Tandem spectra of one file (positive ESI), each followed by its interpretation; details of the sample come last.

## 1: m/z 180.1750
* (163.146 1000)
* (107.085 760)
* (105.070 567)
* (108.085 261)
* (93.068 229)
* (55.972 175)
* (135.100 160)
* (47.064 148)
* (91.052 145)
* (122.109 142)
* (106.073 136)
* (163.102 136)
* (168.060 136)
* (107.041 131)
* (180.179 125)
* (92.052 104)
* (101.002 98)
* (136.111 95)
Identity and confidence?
Composition C12H22N+; not identified further. (p = 1.00). RT 3.4 min.
Peak formulas, by exact mass: 163.146: C12H19+ (loss of NH3) | 136.111: C9H14N+ (loss of C3H8) | 107.085: C8H11+ (loss of C4H11N) | 93.068: C7H9+ (loss of C5H13N) | 91.052: C7H7+ (loss of C5H15N)

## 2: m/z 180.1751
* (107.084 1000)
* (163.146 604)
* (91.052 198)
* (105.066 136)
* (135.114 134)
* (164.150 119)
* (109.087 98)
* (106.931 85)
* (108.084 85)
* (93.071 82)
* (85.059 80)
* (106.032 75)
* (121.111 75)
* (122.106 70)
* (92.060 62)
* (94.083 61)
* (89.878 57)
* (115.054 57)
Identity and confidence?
Composition C12H22N+; not identified further. (p = 1.00). RT 3.4 min.
Peak formulas, by exact mass: 163.146: C12H19+ (loss of NH3) | 107.084: C8H11+ (loss of C4H11N) | 93.071: C7H9+ (loss of C5H13N)

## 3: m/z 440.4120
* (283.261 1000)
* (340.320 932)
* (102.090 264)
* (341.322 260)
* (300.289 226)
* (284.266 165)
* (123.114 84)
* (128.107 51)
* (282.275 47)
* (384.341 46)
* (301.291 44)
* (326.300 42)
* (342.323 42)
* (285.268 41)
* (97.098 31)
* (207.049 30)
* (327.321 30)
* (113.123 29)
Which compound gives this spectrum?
Ion C27H54NO3+, likely [M+H]+ of C27H53NO3; structure open. (p = 0.92). RT 6.0 min.
Possible structures for C27H53NO3 [M+H]+ (probability): 20% CCCCCCCCCCCCCCCC(=O)OCCN1C(C)(C)CC(O)CC1(C)C (in silico) | 80% something else
Peak formulas, by exact mass: 340.320: C21H42NO2+ | 300.289: C18H38NO2+ | 283.261: C18H35O2+ | 282.275: C18H36NO+ | 128.107: C7H14NO+ | 102.090: C5H12NO+

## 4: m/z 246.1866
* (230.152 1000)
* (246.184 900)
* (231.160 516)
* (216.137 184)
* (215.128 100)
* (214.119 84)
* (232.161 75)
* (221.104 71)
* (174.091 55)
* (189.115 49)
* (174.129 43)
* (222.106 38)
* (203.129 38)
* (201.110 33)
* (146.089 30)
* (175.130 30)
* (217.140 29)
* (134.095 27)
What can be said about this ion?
Ion C16H24NO+, likely [M+H]+ of C16H23NO; structure open. (p = 0.92). RT 6.5 min.
Possible structures for C16H23NO [M+H]+ (probability): 33% 5,7-ditert-butyl-2-methyl-1,3-benzoxazole, Cc1nc2cc(C(C)(C)C)cc(C(C)(C)C)c2o1 | 4% 6,8-ditert-butyl-2H-pyrano[2,3-c]pyridine, CC(C)(C)c1cc2c(c(C(C)(C)C)n1)OCC=C2 | 63% something else
Peak formulas, by exact mass: 246.184: C16H24NO+ (precursor) | 230.152: C15H20NO+ (loss of CH4) | 216.137: C14H18NO+ (loss of C2H6) | 174.129: C12H16N+ (loss of C4H8O) | 174.091: C11H12NO+ (loss of C5H12)

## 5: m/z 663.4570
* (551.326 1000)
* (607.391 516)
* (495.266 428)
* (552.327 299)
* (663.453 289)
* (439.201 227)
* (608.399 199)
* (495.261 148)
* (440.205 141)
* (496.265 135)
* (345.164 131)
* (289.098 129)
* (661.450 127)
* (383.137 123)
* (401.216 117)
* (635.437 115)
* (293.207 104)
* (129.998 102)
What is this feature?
Composition C42H64O4P+; not identified further. (p = 0.97). RT 8.1 min.
Possible structures for C42H63O4P [M+H]+ (probability): 43% Tris(2,4-di-tert-butylphenyl)phosphate, CC(C)(C)c1ccc(OP(=O)(Oc2ccc(C(C)(C)C)cc2C(C)(C)C)Oc2ccc(C(C)(C)C)cc2C(C)(C)C)c(C(C)(C)C)c1 | 4% tris(2,6-ditert-butylphenyl) phosphate, CC(C)(C)c1cccc(C(C)(C)C)c1OP(=O)(Oc1c(C(C)(C)C)cccc1C(C)(C)C)Oc1c(C(C)(C)C)cccc1C(C)(C)C | 53% something else
Peak formulas, by exact mass: 607.391: C38H56O4P+ (loss of C4H8) | 551.326: C34H48O4P+ | 495.266: C30H40O4P+ | 495.261: C30H40O4P+ | 439.201: C26H32O4P+ | 383.137: C22H24O4P+

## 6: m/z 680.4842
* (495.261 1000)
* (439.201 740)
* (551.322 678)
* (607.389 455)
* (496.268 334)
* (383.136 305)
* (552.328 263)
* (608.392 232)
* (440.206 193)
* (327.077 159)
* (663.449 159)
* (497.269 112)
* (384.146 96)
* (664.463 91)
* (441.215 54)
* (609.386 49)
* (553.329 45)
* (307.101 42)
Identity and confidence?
Composition C42H67NO4P+; not identified further. Likely class: Organic phosphoric acids and derivatives. (p = 0.94). RT 8.4 min.
Peak formulas, by exact mass: 663.449: C42H64O4P+ (loss of NH3) | 607.389: C38H56O4P+ (loss of C4H11N) | 551.322: C34H48O4P+ | 495.261: C30H40O4P+ | 441.215: C26H34O4P+ | 439.201: C26H32O4P+ | 383.136: C22H24O4P+

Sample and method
Acquired on: maXis
Study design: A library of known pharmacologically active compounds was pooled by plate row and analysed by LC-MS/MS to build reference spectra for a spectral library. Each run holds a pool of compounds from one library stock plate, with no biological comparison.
Extract: methanol
Dose: 10 µM
Run type: standard
Dataset: NIH Pharmacologically Active Library
